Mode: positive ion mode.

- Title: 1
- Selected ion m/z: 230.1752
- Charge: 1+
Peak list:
69.070 : 82 C5H9+ (loss of C7H15NO3)
81.070 : 103 C6H9+ (loss of C6H15NO3)
83.086 : 116 C6H11+ (loss of C6H13NO3)
93.070 : 72 C7H9+ (loss of C5H15NO3)
97.065 : 61 C6H9O+ (loss of C6H15NO2)
107.086 : 70 C8H11+ (loss of C4H13NO3)
121.101 : 70 C9H13+ (loss of C3H11NO3)
149.133 : 239 C11H17+ (loss of CH7NO3)
166.159 : 285 C11H20N+ (loss of CH2O2 + H2O)
167.143 : 92 C11H19O+ (loss of CH5NO2)
184.170 : 67 C11H22NO+ (loss of CH2O2)
194.154 : 108 C12H20NO+ (loss of 2 H2O)
212.165 : 999 C12H22NO2+ (loss of H2O)
213.168 : 150
Assignment: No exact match. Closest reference: Dodecanedioic acid, O=C(O)CCCCCCCCCCC(=O)O ([M+H]+ 231.1591), shifted by -0.9840 (+HN -O). (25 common, 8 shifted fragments) Likely C12H23NO3, observed as [M+H]+. The scaffold is a hypothesis. RT 3.5 min.

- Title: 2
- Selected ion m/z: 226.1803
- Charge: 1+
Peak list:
69.070 : 219 C5H9+ (loss of C8H15NO2)
81.070 : 352 C6H9+ (loss of C7H15NO2)
83.086 : 367 C6H11+ (loss of C7H13NO2)
90.977 : 342
95.086 : 349 C7H11+ (loss of C6H13NO2)
97.101 : 246 C7H13+ (loss of C6H11NO2)
107.086 : 399 C8H11+ (loss of C5H13NO2)
109.101 : 339 C8H13+ (loss of C5H11NO2)
121.101 : 275 C9H13+ (loss of C4H11NO2)
149.133 : 305 C11H17+ (loss of C2H7NO2)
163.148 : 321 C12H19+ (loss of CH5NO2)
180.175 : 705 C12H22N+ (loss of CH2O2)
209.154 : 439 C13H21O2+ (loss of NH3)
226.180 : 999 C13H24NO2+ (precursor)
Assignment: Ion formula C13H24NO2+; adduct and structure open. Confidence 1.00. RT 3.8 min.

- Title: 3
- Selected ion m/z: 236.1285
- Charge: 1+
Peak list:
71.049 : 81 C4H7O+ (loss of C9H11NO2)
90.977 : 117
107.086 : 87 C8H11+ (loss of C5H7NO3)
120.081 : 999 C8H10N+ (loss of C5H8O3)
121.065 : 98 C8H9O+ (loss of C5H9NO2)
121.084 : 96
123.081 : 86 C8H11O+ (loss of C5H7NO2)
135.081 : 88 C9H11O+ (loss of C4H7NO2)
166.086 : 579 C9H12NO2+ (loss of C4H6O)
192.139 : 110
194.118 : 166
201.128 : 83
219.138 : 121
220.133 : 107
Assignment: [M+H]+ of C13H17NO3. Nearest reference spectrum Phe-C4:0, CCCC(=O)NC(Cc1ccccc1)C(=O)O; the fit is partial, so an isomer is as likely. RT 3.4 min.

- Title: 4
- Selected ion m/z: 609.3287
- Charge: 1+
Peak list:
91.890 : 62
168.102 : 134 C9H14NO2+
180.102 : 999 C10H14NO2+
181.105 : 102
245.128 : 42 C14H17N2O2+
287.139 : 261 C16H19N2O3+
293.187 : 65 C16H25N2O3+
301.155 : 603 C17H21N2O3+
302.158 : 92
305.149 : 360 C16H21N2O4+
306.153 : 107
333.841 : 47
567.643 : 42
571.694 : 43
Assignment: Ion C33H45N4O7+, likely [M+H]+ of C33H44N4O7; structure open. Class: Tetrapyrroles and derivatives. Confidence 0.96. RT 4.0 min.

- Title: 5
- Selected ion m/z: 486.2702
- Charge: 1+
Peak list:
107.086 : 92 C8H11+
133.102 : 97 C10H13+
137.097 : 539 C9H13O+
143.086 : 93 C11H11+
161.096 : 844 C11H13O+
162.100 : 120
163.112 : 253 C11H15O+
165.091 : 999 C10H13O2+
166.095 : 164
189.091 : 313 C12H13O2+
191.107 : 132 C12H15O2+
207.102 : 618 C12H15O3+
209.117 : 104 C12H17O3+
227.128 : 229 C12H19O4+
Assignment: Ion C24H40NO9+, likely [M+NH4]+ of C24H36O9; structure open. Confidence 0.93. RT 4.0 min.

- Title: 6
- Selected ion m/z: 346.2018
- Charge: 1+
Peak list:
91.054 : 206 C7H7+
93.070 : 999 C7H9+
99.044 : 233 C5H7O2+
105.070 : 213 C8H9+
109.065 : 151 C7H9O+
123.081 : 156 C8H11O+
125.060 : 141 C7H9O2+
125.096 : 142 C8H13O+
153.091 : 172 C9H13O2+ (loss of C11H15NO2)
206.082 : 243 C11H12NO3+ (loss of C9H16O)
211.133 : 254 C12H19O3+ (loss of C8H9NO)
247.076 : 161
328.191 : 322 C20H26NO3+ (loss of H2O)
346.201 : 247 C20H28NO4+ (precursor)
Assignment: Ion formula C20H28NO4+; adduct and structure open. Confidence 0.99. RT 3.0 min.

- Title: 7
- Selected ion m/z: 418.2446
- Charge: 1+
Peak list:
71.049 : 236 C4H7O+
71.086 : 104 C5H11+
81.070 : 101 C6H9+
83.049 : 78 C5H7O+
93.070 : 103 C7H9+
95.086 : 96 C7H11+
99.044 : 999 C5H7O2+
100.048 : 81
101.060 : 108 C5H9O2+
119.086 : 68 C9H11+
123.081 : 75 C8H11O+
165.091 : 70 C10H13O2+
295.144 : 77
383.206 : 128 C20H31O7+ (loss of H2O + NH3)
Assignment: Ion C20H36NO8+, likely [M+NH4]+ of C20H32O8; structure open. Confidence 0.92. RT 3.7 min.

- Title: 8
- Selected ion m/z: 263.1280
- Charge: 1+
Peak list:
149.060 : 41 C9H9O2+ (loss of C6H10O2)
161.060 : 131 C10H9O2+ (loss of C5H10O2)
162.063 : 14
165.055 : 21
171.081 : 13
191.071 : 66 C11H11O3+ (loss of C4H8O)
203.071 : 25
203.107 : 999 C13H15O2+ (loss of C2H4O2)
204.110 : 128
206.058 : 30
221.117 : 26
227.128 : 15
245.117 : 40
263.128 : 41 C15H19O4+ (precursor)
Assignment: Ion formula C15H19O4+; adduct and structure open. Confidence 1.00. RT 3.3 min.

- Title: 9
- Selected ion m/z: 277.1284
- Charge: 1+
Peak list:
93.070 : 17
95.086 : 17
99.044 : 70
105.018 : 56 C3H5O4+ (loss of C9H16O3)
107.086 : 18
115.039 : 31 C5H7O3+ (loss of C7H14O4)
125.096 : 19
129.019 : 95 C5H5O4+ (loss of C7H16O3)
133.050 : 142 C5H9O4+ (loss of C7H12O3)
139.003 : 32
157.050 : 999 C7H9O4+ (loss of C5H12O3)
158.053 : 89
171.138 : 100
203.092 : 35 C9H15O5+ (loss of C3H6O2)
Assignment: Putatively Triethyl citrate (C12H20O7, [M+H]+): CCOC(=O)CC(O)(CC(=O)OCC)C(=O)OCC. RT 3.7 min.

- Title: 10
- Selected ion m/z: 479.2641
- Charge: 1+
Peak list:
71.049 : 380 C4H7O+
99.044 : 999 C5H7O2+
147.117 : 147 C11H15+
159.117 : 148 C12H15+
183.117 : 124 C14H15+
205.123 : 205 C13H17O2+
207.138 : 152 C13H19O2+
225.127 : 123 C16H17O+
229.159 : 215 C16H21O+
247.169 : 884 C16H23O2+
248.173 : 154
379.227 : 131 C25H31O3+ (loss of CH8O5)
407.222 : 278 C26H31O4+ (loss of H8O4)
425.232 : 274 C26H33O5+ (loss of 3 H2O)
Assignment: Ion formula C26H39O8+; adduct and structure open. Confidence 0.99. RT 3.6 min.

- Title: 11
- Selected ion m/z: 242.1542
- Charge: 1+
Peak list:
81.070 : 23
95.086 : 56 C7H11+ (loss of C9H9NO)
99.044 : 21
109.101 : 28
111.081 : 21
119.086 : 37
121.101 : 41 C9H13+ (loss of C7H7NO)
123.081 : 27
137.097 : 29
155.107 : 104
159.969 : 40
165.128 : 31
167.086 : 999 C13H11+ (loss of C3H9NO)
168.089 : 169
Assignment: Ion formula C16H20NO+; adduct and structure open. Confidence 0.97. RT 3.4 min.

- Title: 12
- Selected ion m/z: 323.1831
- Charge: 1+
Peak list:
69.070 : 30 C5H9+
91.890 : 21
91.893 : 21
97.065 : 27 C6H9O+
101.060 : 22 C5H9O2+
121.101 : 21 C9H13+
123.080 : 22 C8H11O+
134.097 : 34
199.170 : 106 C12H23O2+ (loss of C4H5NaO3)
200.173 : 46
207.138 : 25 C13H19O2+ (loss of C3H9NaO3)
288.196 : 21
306.206 : 33
323.183 : 999 C16H28NaO5+ (precursor)
Assignment: Ion C16H28NaO5+, likely [M+Na]+ of C16H28O5; structure open. This ion alone may not settle the call. Confidence 0.91. RT 4.1 min.

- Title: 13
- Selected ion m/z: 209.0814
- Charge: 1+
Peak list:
55.018 : 430 C3H3O+ (loss of C8H10O3)
67.055 : 567 C5H7+ (loss of C6H6O4)
93.070 : 376 C7H9+ (loss of C4H4O4)
95.049 : 999 C6H7O+ (loss of C5H6O3)
119.086 : 238 C9H11+ (loss of C2H2O4)
121.065 : 421 C8H9O+ (loss of C3H4O3)
121.101 : 636 C9H13+ (loss of C2O4)
149.060 : 603 C9H9O2+ (loss of C2H4O2)
152.071 : 338
163.112 : 414
177.055 : 460 C10H9O3+ (loss of CH4O)
179.070 : 486 C10H11O3+ (loss of CH2O)
191.071 : 264 C11H11O3+ (loss of H2O)
209.081 : 400 C11H13O4+ (precursor)
Assignment: Ion formula C11H13O4+; adduct and structure open. Confidence 1.00. RT 3.0 min.

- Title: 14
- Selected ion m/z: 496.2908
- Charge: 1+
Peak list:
71.049 : 312 C4H7O+
99.044 : 999 C5H7O2+
159.117 : 128 C12H15+
187.148 : 140 C14H19+
205.123 : 195 C13H17O2+
207.138 : 132 C13H19O2+
229.159 : 190 C16H21O+
247.169 : 881 C16H23O2+
248.173 : 164
407.222 : 297 C26H31O4+ (loss of H11NO4)
425.232 : 408 C26H33O5+ (loss of H9NO3)
461.254 : 263 C26H37O7+ (loss of H2O + NH3)
479.264 : 430 C26H39O8+ (loss of NH3)
480.268 : 146
Assignment: Ion C26H42NO8+, likely [M+NH4]+ of C26H38O8; structure open. Confidence 0.98. RT 3.5 min.

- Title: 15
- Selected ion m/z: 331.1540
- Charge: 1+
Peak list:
81.070 : 116 C6H9+
95.049 : 114 C6H7O+
109.065 : 139 C7H9O+
125.060 : 121 C7H9O2+
125.096 : 129 C8H13O+
137.060 : 233 C8H9O2+ (loss of C11H14O3)
149.060 : 999 C9H9O2+ (loss of C10H14O3)
151.076 : 440 C9H11O2+ (loss of C10H12O3)
163.075 : 126 C10H11O2+ (loss of C9H12O3)
167.143 : 128 C11H19O+ (loss of C8H4O4)
227.107 : 116 C15H15O2+ (loss of C4H8O3)
237.112 : 124 C13H17O4+ (loss of C6H6O)
255.102 : 126 C16H15O3+ (loss of C3H8O2)
331.152 : 134 C19H23O5+ (precursor)
Assignment: Ion formula C19H23O5+; adduct and structure open. Confidence 0.99. RT 3.3 min.

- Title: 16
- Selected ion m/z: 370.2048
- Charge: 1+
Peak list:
90.977 : 182
93.070 : 157 C7H9+
95.086 : 142 C7H11+
116.071 : 252 C5H10NO2+
123.117 : 129 C9H15+
132.012 : 590 C4H6NO2S+
133.102 : 128 C10H13+
189.165 : 134 C14H21+ (loss of C5H11NO4S)
192.033 : 168 C6H10NO4S+ (loss of C13H22)
264.179 : 156 C16H26NS+ (loss of C3H6O4)
310.184 : 403 C17H28NO2S+ (loss of C2H4O2)
311.188 : 133
324.200 : 390 C18H30NO2S+ (loss of CH2O2)
370.205 : 999 C19H32NO4S+ (precursor)
Assignment: Ion C19H32NO4S+, likely [M+H]+ of C19H31NO4S; structure open. Confidence 0.83. RT 4.3 min.

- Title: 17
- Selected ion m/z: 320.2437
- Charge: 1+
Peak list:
69.070 : 85 C5H9+
81.070 : 91 C6H9+
93.070 : 97 C7H9+
107.086 : 103 C8H11+
115.076 : 273 C6H11O2+
121.101 : 202 C9H13+ (loss of C7H21NO5)
125.060 : 100 C7H9O2+ (loss of C9H25NO3)
143.071 : 217 C7H11O3+ (loss of C9H23NO2)
161.081 : 97 C7H13O4+ (loss of C9H21NO)
199.170 : 175 C12H23O2+ (loss of C4H11NO3)
231.174 : 104 C16H23O+ (loss of H11NO4)
249.185 : 999 C16H25O2+ (loss of H9NO3)
250.189 : 180
267.196 : 191 C16H27O3+ (loss of 2 H2O + NH3)
Assignment: Ion C16H34NO5+, likely [M+NH4]+ of C16H30O5; structure open. Confidence 0.93. RT 3.9 min.

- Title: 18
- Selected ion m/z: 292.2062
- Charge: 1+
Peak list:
79.054 : 15 C6H7+
91.054 : 22 C7H7+ benzyl/tropylium
93.070 : 114 C7H9+ (loss of C14H17N)
105.070 : 21 C8H9+ (loss of C13H17N)
141.070 : 999 C11H9+ (loss of C10H17N)
142.074 : 125
150.128 : 11 C10H16N+ (loss of C11H10)
170.097 : 22 C12H12N+ (loss of C9H14)
205.102 : 11 C16H13+ (loss of C5H13N)
292.206 : 109 C21H26N+ (precursor)
Assignment: [M+H]+ of Terbinafine (C21H25N); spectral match. C(C=CC#CC(C)(C)C)N(C)Cc1cccc2ccccc12. RT 4.3 min.

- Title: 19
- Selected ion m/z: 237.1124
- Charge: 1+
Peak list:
57.034 : 188 C3H5O+ (loss of C10H12O3)
58.066 : 89
59.050 : 343 C3H7O+ (loss of C10H10O3)
69.070 : 85 C5H9+ (loss of C8H8O4)
81.070 : 114 C6H9+ (loss of C7H8O4)
89.060 : 160 C4H9O2+ (loss of C9H8O2)
90.977 : 147
95.086 : 191 C7H11+ (loss of C6H6O4)
97.065 : 274 C6H9O+ (loss of C7H8O3)
105.034 : 999 C7H5O+ (loss of C6H12O3)
115.076 : 585 C6H11O2+ (loss of C7H6O2)
159.117 : 86 C12H15+ (loss of CH2O4)
163.075 : 705 C10H11O2+ (loss of C3H6O2)
172.978 : 107
Assignment: Ion C13H17O4+, likely [M+H]+ of C13H16O4; structure open. Confidence 0.93. RT 4.1 min.

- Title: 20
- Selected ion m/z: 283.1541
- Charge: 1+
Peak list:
81.070 : 195 C6H9+
93.070 : 298 C7H9+ (loss of C8H14O5)
95.086 : 163 C7H11+ (loss of C8H12O5)
99.044 : 900 C5H7O2+ (loss of C10H16O3)
109.065 : 242 C7H9O+ (loss of C8H14O4)
119.086 : 171 C9H11+ (loss of C6H12O5)
121.101 : 171 C9H13+ (loss of C6H10O5)
123.081 : 217 C8H11O+ (loss of C7H12O4)
137.096 : 222 C9H13O+ (loss of C6H10O4)
183.102 : 257 C10H15O3+ (loss of C5H8O2)
205.122 : 192 C13H17O2+ (loss of C2H6O3)
247.133 : 407 C15H19O3+ (loss of 2 H2O)
265.143 : 999 C15H21O4+ (loss of H2O)
283.152 : 155 C15H23O5+ (precursor)
Assignment: Ion formula C15H23O5+; adduct and structure open. Confidence 1.00. RT 3.4 min.

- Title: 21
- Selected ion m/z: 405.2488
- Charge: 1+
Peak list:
81.070 : 128 C6H9+
95.086 : 83 C7H11+
97.101 : 100 C7H13+
107.086 : 81 C8H11+
109.102 : 88 C8H13+
125.097 : 163 C8H13O+
141.070 : 999 C11H9+
142.074 : 108
189.113 : 106 C9H17O4+
217.144 : 96 C11H21O4+ (loss of C9H16O4)
227.129 : 107 C12H19O4+ (loss of C8H18O4)
279.232 : 78 C18H31O2+ (loss of C2H6O6)
308.165 : 271
309.169 : 79
Assignment: Best ion formula, uncertain: C20H37O8+. Confidence 0.58. RT 3.9 min.

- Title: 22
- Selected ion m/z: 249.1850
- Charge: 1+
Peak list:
67.055 : 244 C5H7+ (loss of C11H18O2)
79.054 : 281 C6H7+ (loss of C10H18O2)
81.070 : 206 C6H9+ (loss of C10H16O2)
91.054 : 144 C7H7+ (loss of C9H18O2)
93.070 : 509 C7H9+ (loss of C9H16O2)
95.086 : 218 C7H11+ (loss of C9H14O2)
107.086 : 507 C8H11+ (loss of C8H14O2)
121.101 : 885 C9H13+ (loss of C7H12O2)
131.086 : 142 C10H11+ (loss of C6H14O2)
133.102 : 185 C10H13+ (loss of C6H12O2)
135.117 : 329 C10H15+ (loss of C6H10O2)
137.096 : 143 C9H13O+ (loss of C7H12O)
149.096 : 137 C10H13O+ (loss of C6H12O)
249.185 : 999 C16H25O2+ (precursor)
Assignment: Ion formula C16H25O2+; adduct and structure open. Confidence 1.00. RT 3.9 min.

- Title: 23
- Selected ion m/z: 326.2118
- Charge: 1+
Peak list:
79.054 : 123 C6H7+
91.054 : 174 C7H7+
93.070 : 999 C7H9+
95.049 : 104 C6H7O+
105.070 : 497 C8H9+
107.086 : 116 C8H11+
119.086 : 113 C9H11+
121.101 : 96 C9H13+
123.081 : 108 C8H11O+
125.096 : 120 C8H13O+
157.065 : 116 C11H9O+ (loss of C10H19NO)
183.102 : 112
291.195 : 115
326.212 : 606 C21H28NO2+ (precursor)
Assignment: Ion formula C21H28NO2+; adduct and structure open. Confidence 0.96. RT 3.5 min.

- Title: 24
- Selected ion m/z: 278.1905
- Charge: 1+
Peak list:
57.070 : 10
79.054 : 15
91.054 : 17
93.070 : 102 C7H9+ (loss of C13H15N)
105.070 : 15
121.101 : 12
141.070 : 999 C11H9+ (loss of C9H15N)
142.074 : 114
171.138 : 27
201.047 : 15
205.102 : 12
219.057 : 74
278.190 : 22 C20H24N+ (precursor)
Assignment: Ion formula C20H24N+; adduct and structure open. Confidence 1.00. RT 4.2 min.

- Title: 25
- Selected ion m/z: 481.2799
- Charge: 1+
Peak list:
59.050 : 194 C3H7O+
71.049 : 240 C4H7O+
95.086 : 155 C7H11+
99.044 : 999 C5H7O2+
121.102 : 153 C9H13+
133.102 : 171 C10H13+
139.076 : 227 C8H11O2+
171.117 : 154 C13H15+
173.096 : 155 C12H13O+
367.191 : 136 C23H27O4+ (loss of C3H14O4)
409.239 : 156 C26H33O4+ (loss of H8O4)
427.248 : 196 C26H35O5+ (loss of 3 H2O)
463.270 : 233 C26H39O7+ (loss of H2O)
481.279 : 162 C26H41O8+ (precursor)
Assignment: Best ion formula, uncertain: C26H41O8+. Confidence 0.84. RT 3.6 min.

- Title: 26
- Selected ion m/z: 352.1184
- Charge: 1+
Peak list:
67.055 : 255 C5H7+
93.070 : 347 C7H9+
95.086 : 881 C7H11+
105.070 : 716 C8H9+
109.065 : 214 C7H9O+
123.081 : 972 C8H11O+
133.065 : 235 C9H9O+
142.050 : 260 C6H8NO3+
151.076 : 227 C9H11O2+
157.065 : 947 C11H9O+ (loss of C9H9NO4)
166.086 : 214 C9H12NO2+ (loss of C11H6O3)
182.118 : 235
202.050 : 571 C11H8NO3+ (loss of C9H10O2)
352.118 : 999 C20H18NO5+ (precursor)
Assignment: Best formula C20H17NO5 as [M+H]+; not identified further. RT 3.4 min.

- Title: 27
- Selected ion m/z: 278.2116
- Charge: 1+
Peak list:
58.066 : 999 C3H8N+
59.069 : 30
81.070 : 30
95.086 : 43
120.081 : 107
121.065 : 107 C8H9O+ (loss of C9H19NO)
124.076 : 46
133.065 : 43
147.081 : 91 C10H11O+ (loss of C7H17NO)
149.024 : 40
215.143 : 48 C15H19O+ (loss of C2H9NO)
218.154 : 67
260.201 : 177 C17H26NO+ (loss of H2O)
278.212 : 169 C17H28NO2+ (precursor)
Assignment: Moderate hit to Venlafaxine, COc1ccc(C(CN(C)C)C2(O)CCCCC2)cc1; C17H27NO2 as [M+H]+. The formula is firmer than the structure. Ambiguous: Zenidolol (Cc1ccc(OCC(O)C(C)NC(C)C)c2c1CCC2) fits too. RT 3.1 min.

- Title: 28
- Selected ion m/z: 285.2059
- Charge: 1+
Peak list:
67.055 : 139 C5H7+
81.070 : 143 C6H9+
93.070 : 272 C7H9+ (loss of C9H20O4)
95.086 : 193 C7H11+ (loss of C9H18O4)
107.086 : 213 C8H11+ (loss of C8H18O4)
121.101 : 503 C9H13+ (loss of C7H16O4)
123.081 : 163 C8H11O+ (loss of C8H18O3)
131.086 : 152 C10H11+ (loss of C6H18O4)
133.101 : 200 C10H13+ (loss of C6H16O4)
135.117 : 153 C10H15+ (loss of C6H14O4)
151.112 : 145 C10H15O+ (loss of C6H14O3)
231.175 : 176 C16H23O+ (loss of 3 H2O)
249.185 : 999 C16H25O2+ (loss of 2 H2O)
250.189 : 163
Assignment: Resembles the [M+H-H2O]+ spectrum of FA 18:2;O3 (m/z 311.2217); the precursor differs by -C2H2. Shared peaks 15, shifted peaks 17. Ion formula C16H29O4+. The link is tentative. RT 3.9 min.

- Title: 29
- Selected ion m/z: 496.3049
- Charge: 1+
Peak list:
60.081 : 21
86.097 : 128 C5H12N+
104.107 : 181 C5H14NO+
119.086 : 19
121.065 : 40
125.000 : 45 C2H6O4P+
180.102 : 28
184.074 : 999 C5H15NO4P+
185.077 : 75
202.084 : 30
203.088 : 22
271.096 : 19
313.107 : 36
478.293 : 19
Assignment: [M+H]+ of PC 15:0, C23H46NO8P. Confidence 0.92. RT 3.4 min.

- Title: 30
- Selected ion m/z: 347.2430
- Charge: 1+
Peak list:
71.049 : 545 C4H7O+
81.070 : 558 C6H9+
95.086 : 487 C7H11+
99.081 : 651 C6H11O+
107.086 : 605 C8H11+
109.065 : 607 C7H9O+
121.101 : 500 C9H13+
123.081 : 814 C8H11O+
125.096 : 525 C8H13O+
127.076 : 555 C7H11O2+
147.117 : 501 C11H15+
275.201 : 999 C18H27O2+ (loss of H8O4)
293.211 : 880 C18H29O3+ (loss of 3 H2O)
295.097 : 667
Assignment: Ion C18H35O6+, likely [M+H]+ of C18H34O6; structure open. Confidence 0.96. RT 3.2 min.

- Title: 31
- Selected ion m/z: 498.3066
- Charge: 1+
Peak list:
59.050 : 151 C3H7O+
71.049 : 273 C4H7O+
95.086 : 125 C7H11+
99.044 : 999 C5H7O2+
107.086 : 149 C8H11+
133.102 : 127 C10H13+
139.076 : 252 C8H11O2+
367.191 : 197 C23H27O4+ (loss of C3H17NO4)
409.238 : 206 C26H33O4+ (loss of H11NO4)
427.248 : 275 C26H35O5+ (loss of H9NO3)
463.269 : 452 C26H39O7+ (loss of H2O + NH3)
464.272 : 196
481.280 : 877 C26H41O8+ (loss of NH3)
482.283 : 323
Assignment: Ion C26H44NO8+, likely [M+NH4]+ of C26H40O8; structure open. Confidence 0.87. RT 3.6 min.

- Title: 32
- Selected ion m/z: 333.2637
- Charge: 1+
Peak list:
67.055 : 397 C5H7+
81.070 : 732 C6H9+
83.086 : 206 C6H11+
85.101 : 257 C6H13+
95.086 : 804 C7H11+
109.101 : 300 C8H13+
113.096 : 455 C7H13O+
123.117 : 211 C9H15+
133.101 : 291 C10H13+
149.060 : 308
149.133 : 252 C11H17+ (loss of C7H20O5)
195.138 : 205
279.232 : 999 C18H31O2+ (loss of 3 H2O)
280.235 : 199
Assignment: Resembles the [M+H]+ spectrum of FA 18:1;O2 (m/z 315.2530); the precursor differs by +H2O. (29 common, 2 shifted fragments) That gives C18H37O5+. Reads as water added: a hydrated form, or a less dehydrated ion of the same compound. The link is tentative. RT 4.0 min.

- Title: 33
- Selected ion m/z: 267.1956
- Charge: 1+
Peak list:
81.070 : 294 C6H9+ (loss of C10H18O3)
93.070 : 392 C7H9+ (loss of C9H18O3)
95.086 : 323 C7H11+ (loss of C9H16O3)
107.086 : 341 C8H11+ (loss of C8H16O3)
119.086 : 262 C9H11+ (loss of C7H16O3)
121.101 : 648 C9H13+ (loss of C7H14O3)
123.081 : 242 C8H11O+ (loss of C8H16O2)
133.102 : 365 C10H13+ (loss of C6H14O3)
135.117 : 248 C10H15+ (loss of C6H12O3)
137.097 : 378 C9H13O+ (loss of C7H14O2)
147.117 : 262 C11H15+ (loss of C5H12O3)
231.175 : 264 C16H23O+ (loss of 2 H2O)
249.185 : 999 C16H25O2+ (loss of H2O)
267.196 : 271 C16H27O3+ (precursor)
Assignment: Ion formula C16H27O3+; adduct and structure open. Confidence 1.00. RT 3.9 min.

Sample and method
Species: Homo sapiens
Acquired on: Q Exactive
Study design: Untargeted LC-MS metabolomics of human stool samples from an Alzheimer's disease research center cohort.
Material: stool
Title: U19 Stanford ADRC Samples
